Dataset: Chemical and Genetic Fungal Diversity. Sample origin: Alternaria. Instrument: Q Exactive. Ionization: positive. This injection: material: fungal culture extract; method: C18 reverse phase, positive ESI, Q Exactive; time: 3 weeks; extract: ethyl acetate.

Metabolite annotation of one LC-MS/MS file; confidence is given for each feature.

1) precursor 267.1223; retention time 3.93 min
57.070 13 C4H9+
67.054 3
79.054 3
81.070 53 C6H9+
95.085 57 C7H11+
99.080 100 C6H11O+
100.083 3
111.007 5 C5H3O3+
123.080 28 C8H11O+
127.039 47 C6H7O3+
141.091 3
153.018 12 C7H5O4+
165.054 4
169.049 32 C8H9O4+ (C6H10O lost)
179.034 9 C9H7O4+ (C5H12O lost)
207.101 4
249.112 31 C14H17O4+ (H2O lost)
267.122 11 precursor
What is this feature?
Composition C14H19O5+; not identified further. Confidence 0.97.

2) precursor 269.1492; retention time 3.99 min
84.081 7 C5H10N+
86.096 4 C5H12N+
96.081 25 C6H10N+
98.096 5 C6H12N+
138.018 5 C6H4NO3+
163.072 35
167.154 7 C10H19N2+
177.088 37
195.149 63 C11H19N2O+ (C2H2O3 lost)
196.152 4
207.098 7
209.132 4
223.144 46 C12H19N2O2+ (CH2O2 lost)
225.031 3
241.154 100 C12H21N2O3+ (CO lost)
242.157 7
251.140 3
269.150 34 precursor
What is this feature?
Likely formula C13H20N2O4 ([M+H]+, ion C13H21N2O4+). Confidence 0.95.
Candidates for C13H20N2O4 [M+H]+, with the chance of each: Gramipiperazine B, CCC(C)C1NC(=O)C2CCCC(C(=O)O)N2C1=O: 0.25 | CC(C)CC1NC(=O)C2CCCC(C(=O)O)N2C1=O (in silico): 0.03 | none of these: 0.72

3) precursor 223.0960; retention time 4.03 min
57.070 4 C4H9+
111.044 31 C6H7O2+
125.059 7 C7H9O2+ (C5H6O2 lost)
145.064 5 C10H9O+ (C2H6O3 lost)
147.080 3
149.059 3
153.091 4 C9H13O2+ (C3H2O2 lost)
163.075 3
173.059 3
177.091 3
177.127 7
179.106 2
181.085 100 C10H13O3+ (C2H2O lost)
182.089 6
191.070 3
205.086 5 C12H13O3+ (H2O lost)
205.121 3
223.096 95 precursor
Identity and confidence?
Composition C12H15O4+; not identified further. Confidence 1.00.

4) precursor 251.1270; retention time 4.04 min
57.034 14 C3H5O+
99.044 16 C5H7O2+
117.054 4
151.039 45 C8H7O3+
151.075 4 C9H11O2+
153.091 10 C9H13O2+ (C5H6O2 lost)
161.059 5 C10H9O2+ (C4H10O2 lost)
163.075 2
179.070 100 C10H11O3+ (C4H8O lost)
180.073 6
189.091 5 C12H13O2+ (C2H6O2 lost)
191.106 5 C12H15O2+ (C2H4O2 lost)
197.080 88 C10H13O4+ (C4H6 lost)
198.084 5
205.085 3
209.117 7 C12H17O3+ (C2H2O lost)
233.080 2
251.127 17 precursor
Best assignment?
Likely formula C14H18O4 ([M+H]+, ion C14H19O4+). Confidence 0.86.

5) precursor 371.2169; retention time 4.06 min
90.055 44 C3H8NO2+
95.085 20 C7H11+
97.101 49 C7H13+
115.086 19 C5H11N2O+
123.080 50 C8H11O+
125.096 20 C8H13O+
129.054 16 C6H9O3+
142.086 13 C7H12NO2+
147.065 22 C6H11O4+
153.054 13 C8H9O3+
161.092 41 C6H13N2O3+
165.127 41 C11H17O+
167.143 23 C11H19O+
186.076 26 C8H12NO4+
266.175 36 C15H24NO3+
282.169 34 C15H24NO4+ (C3H7NO2 lost)
300.180 66 C15H26NO5+ (C3H5NO lost)
371.218 100 precursor
Best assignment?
Ion formula probably C18H31N2O6+. This ion alone may not settle the call. Confidence 0.84.

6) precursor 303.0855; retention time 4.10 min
113.059 7 C6H9O2+
201.091 1
213.090 3 C14H13O2+ (C2H2O4 lost)
217.085 1
225.053 1
229.085 17 C14H13O3+ (C2H2O3 lost)
230.089 1
231.065 3 C13H11O4+ (C3H4O2 lost)
239.070 2
241.085 2 C15H13O3+ (CH2O3 lost)
257.080 10 C15H13O4+ (CH2O2 lost)
259.096 2 C15H15O4+ (CO2 lost)
263.164 2
267.065 2
273.075 2 C15H13O5+ (CH2O lost)
285.075 48 C16H13O5+ (H2O lost)
286.078 5
303.085 100 precursor
Best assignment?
Likely formula C16H14O6 ([M+H]+, ion C16H15O6+). Confidence 0.94.

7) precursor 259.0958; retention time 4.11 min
57.070 5 C4H9+
105.033 14 C7H5O+
109.028 15 C6H5O2+
136.039 9
137.059 4 C8H9O2+
171.116 3 C13H15+ (C2O4 lost)
177.054 9 C10H9O3+ (C5H6O lost)
199.075 4 C13H11O2+ (C2H4O2 lost)
213.091 16 C14H13O2+ (CH2O2 lost)
213.126 5
217.086 7 C13H13O3+ (C2H2O lost)
217.121 11
226.091 9
227.070 4 C14H11O3+ (CH4O lost)
231.065 8 C13H11O4+ (C2H4 lost)
231.100 3 C14H15O3+ (CO lost)
241.085 15 C15H13O3+ (H2O lost)
259.096 100 precursor
What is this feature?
Composition C15H15O4+; not identified further. Confidence 1.00.

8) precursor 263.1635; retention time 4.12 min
81.070 8 C6H9+
95.049 21 C6H7O+
95.085 7 C7H11+
97.028 5 C5H5O2+
99.044 5 C5H7O2+
105.070 10 C8H9+
107.085 6 C8H11+
125.059 7 C7H9O2+
133.101 10 C10H13+
147.116 27 C11H15+
151.075 35 C9H11O2+
175.111 12 C12H15O+ (C4H8O2 lost)
177.091 7 C11H13O2+ (C5H10O lost)
189.091 6 C12H13O2+ (C4H10O lost)
195.101 14 C11H15O3+ (C5H8 lost)
203.106 17 C13H15O2+ (C3H8O lost)
245.153 21 C16H21O2+ (H2O lost)
263.164 100 precursor
Which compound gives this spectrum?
Composition C16H23O3+; not identified further. Confidence 1.00.

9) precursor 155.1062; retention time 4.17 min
55.018 2
55.054 2
67.054 9 C5H7+ (C4H8O2 lost)
71.049 3
79.054 4 C6H7+ (C3H8O2 lost)
81.070 84 C6H9+ (C3H6O2 lost)
82.073 4
93.070 3
95.085 100 C7H11+ (C2H4O2 lost)
96.089 6
109.028 4
123.080 25 C8H11O+ (CH4O lost)
127.039 6
137.023 10
155.106 5 precursor
What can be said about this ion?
Composition C9H15O2+; not identified further. Confidence 1.00.

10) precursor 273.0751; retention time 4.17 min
81.070 18
105.070 4 C8H9+
151.039 6 C8H7O3+
161.059 4 C10H9O2+
177.054 11 C10H9O3+ (C5H4O2 lost)
189.054 9 C11H9O3+ (C4H4O2 lost)
193.049 13 C10H9O4+ (C5H4O lost)
199.075 9 C13H11O2+ (C2H2O3 lost)
203.070 5 C12H11O3+ (C3H2O2 lost)
205.049 9 C11H9O4+ (C4H4O lost)
227.070 17 C14H11O3+ (CH2O2 lost)
227.105 6
231.065 4 C13H11O4+ (C2H2O lost)
245.080 12 C14H13O4+ (CO lost)
245.117 38
255.065 47 C15H11O4+ (H2O lost)
256.068 4
273.075 100 precursor
Annotation?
Likely formula C15H12O5 ([M+H]+, ion C15H13O5+). Confidence 0.97.

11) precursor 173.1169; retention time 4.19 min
67.054 7 C5H7+
71.085 6 C5H11+
79.054 4
81.070 86 C6H9+ (C3H8O3 lost)
82.073 3
86.096 5
95.085 79 C7H11+ (C2H6O3 lost)
96.089 4
99.080 46 C6H11O+ (C3H6O2 lost)
109.101 8 C8H13+ (CH2O2 + H2O lost)
122.019 3
123.080 100 C8H11O+ (CH6O2 lost)
124.084 6
141.091 52 C8H13O2+ (CH4O lost)
142.094 3
150.014 9
155.106 8 C9H15O2+ (H2O lost)
173.117 5 precursor
Annotation?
Composition C9H17O3+; not identified further. Possibly formed in the source. Confidence 1.00.

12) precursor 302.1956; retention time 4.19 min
87.044 17 C4H7O2+
90.055 84 C3H8NO2+
95.085 21 C7H11+
97.101 50 C7H13+
125.096 74 C8H13O+
139.111 16 C9H15O+
145.086 11 C7H13O3+
163.039 18 C9H7O3+
167.143 100 C11H19O+
189.018 12
195.138 19 C12H19O2+
198.112 14 C10H16NO3+
207.028 18
216.123 14 C10H18NO4+ (C5H10O lost)
229.085 11
231.065 15
284.185 26 C15H26NO4+ (H2O lost)
285.075 28
What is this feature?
Likely formula C15H27NO5 ([M+H]+, ion C15H28NO5+). Likely class: Carboxylic acids and derivatives. Confidence 0.95.

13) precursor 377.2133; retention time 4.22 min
81.070 5 C6H9+
95.085 5 C7H11+
163.072 45 C6H7N6+
165.088 5
169.049 6
177.088 100 C7H9N6+
178.092 5
207.099 96 C8H11N6O+
208.102 6
239.124 15
253.140 4
269.135 20
283.151 23 C11H19N6O3+ (C3H10O3 lost)
301.161 5 C11H21N6O4+ (C3H8O2 lost)
336.143 9
337.159 5
359.146 5
360.182 5
Which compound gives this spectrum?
C14H28N6O6, [M+H]+, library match (level 2). SMILES COCN(CO)c1nc(N(COC)COC)nc(N(COC)COC)n1

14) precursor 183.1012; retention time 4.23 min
59.049 10 C3H7O+
72.081 2
81.033 7 C5H5O+
93.070 2
95.085 5 C7H11+ (C3H4O3 lost)
99.044 16 C5H7O2+ (C5H8O lost)
113.963 2
123.080 100 C8H11O+ (C2H4O2 lost)
124.083 6
125.059 6 C7H9O2+ (C3H6O lost)
139.075 9 C8H11O2+ (C2H4O lost)
141.054 3
166.086 2
167.070 5 C9H11O3+ (CH4 lost)
183.101 11 precursor
What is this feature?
Composition C10H15O3+; not identified further. Confidence 0.99.

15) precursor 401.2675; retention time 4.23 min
81.070 70 C6H9+
93.070 53 C7H9+
95.085 87 C7H11+
105.070 39 C8H9+
107.085 54 C8H11+
109.101 46 C8H13+
119.085 45 C9H11+
121.101 46 C9H13+
123.080 59 C8H11O+
133.101 52 C10H13+
135.117 32 C10H15+
145.101 37 C11H13+
147.117 39 C11H15+
151.075 31 C9H11O2+
159.116 43 C12H15+
365.246 48 C25H33O2+ (2 H2O lost)
383.257 70 C25H35O3+ (H2O lost)
401.268 100 precursor
Best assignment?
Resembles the [M+H]+ spectrum of terpestacin (CC1=CCC2(C)C(=O)C(=O)C(=C(C)CO)C2CCC(C)C(O)CCC(C)=CCC1, m/z 403.2843); the precursor differs by -H2. 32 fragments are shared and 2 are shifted. That gives C25H36O4 ([M+H]+). Suggests two fewer hydrogens (one more ring or double bond). The formula is firmer than the structure.

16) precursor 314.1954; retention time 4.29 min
81.070 18 C6H9+
86.096 19
97.101 17 C7H13+
155.070 32 C8H11O3+
173.096 46
173.132 19 C13H17+
177.088 60
187.148 17 C14H19+
207.099 29
215.143 43 C15H19O+ (CH9NO4 lost)
233.153 73 C15H21O2+ (CH7NO3 lost)
243.137 61 C16H19O2+ (H9NO3 lost)
251.164 84 C15H23O3+ (CH5NO2 lost)
261.148 100 C16H21O3+ (2 H2O + NH3 lost)
272.091 65
273.109 26
279.159 38 C16H23O4+ (H2O + NH3 lost)
297.169 37 C16H25O5+ (NH3 lost)
Identity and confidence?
Likely formula C16H24O5 ([M+NH4]+, ion C16H28NO5+). Confidence 0.97.

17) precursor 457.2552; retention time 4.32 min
81.070 1 C6H9+
95.085 1 C7H11+
173.096 1 C12H13O+
177.089 2 C9H14NaO2+
178.096 4
191.067 25 C9H12NaO3+
192.075 11
247.131 1
278.050 3
289.143 1 C17H21O4+
301.140 8 C16H22NaO4+
302.147 5 C16H23NaO4+•
315.156 3 C17H24NaO4+
347.182 1 C18H28NaO5+
359.110 1
412.215 1
439.246 4 C25H36NaO5+ (H2O lost)
457.256 100 precursor
Best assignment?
Likely formula C25H38O6 ([M+Na]+, ion C25H38NaO6+). Confidence 0.94.

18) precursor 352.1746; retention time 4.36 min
55.054 6 C4H7+
67.054 15 C5H7+
81.070 9 C6H9+
83.085 5 C6H11+
95.085 49 C7H11+
96.089 5
123.080 22 C8H11O+
193.049 6 C10H9O4+
203.070 11 C12H11O3+
205.049 6 C11H9O4+
231.065 39
289.106 100 C16H17O5+ (C2H9NO lost)
290.110 11
317.080 11
321.101 7
329.069 6
347.079 13
348.083 5
What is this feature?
Likely formula C18H22O6 ([M+NH4]+, ion C18H26NO6+). Confidence 0.97.

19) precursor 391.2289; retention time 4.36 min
177.088 100 C7H9N6+
178.092 5
207.098 76 C8H11N6O+
208.102 4
253.140 5
283.151 35
284.154 3
What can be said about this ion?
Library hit: Hexa(methoxymethyl)melamine; C15H30N6O6; [M+H]+; COCN(COC)c1nc(N(COC)COC)nc(N(COC)COC)n1. Compound class: Organonitrogen compounds.

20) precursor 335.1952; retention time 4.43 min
86.096 15 C5H12N+
128.107 16 C7H14NO+
134.096 83 C9H12N+
135.100 5
156.102 4 C8H14NO2+
180.102 100 C10H14NO2+
181.105 6
203.070 8 C12H11O3+
231.065 19
289.106 28
290.110 3
317.185 2
Identity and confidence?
Likely formula C18H26N2O4 ([M+H]+, ion C18H27N2O4+). Likely class: Carboxylic acids and derivatives. Confidence 0.97.
Candidates for C18H26N2O4 [M+H]+, with the chance of each: Simplicilliumtide H, CCC(C)C(NC(C)=O)C(=O)N(C)C(Cc1ccccc1)C(=O)O: 0.24 | CC(=O)NC(CC(C)C)C(=O)N(C)C(Cc1ccccc1)C(=O)O (in silico): 0.06 | none of these: 0.70
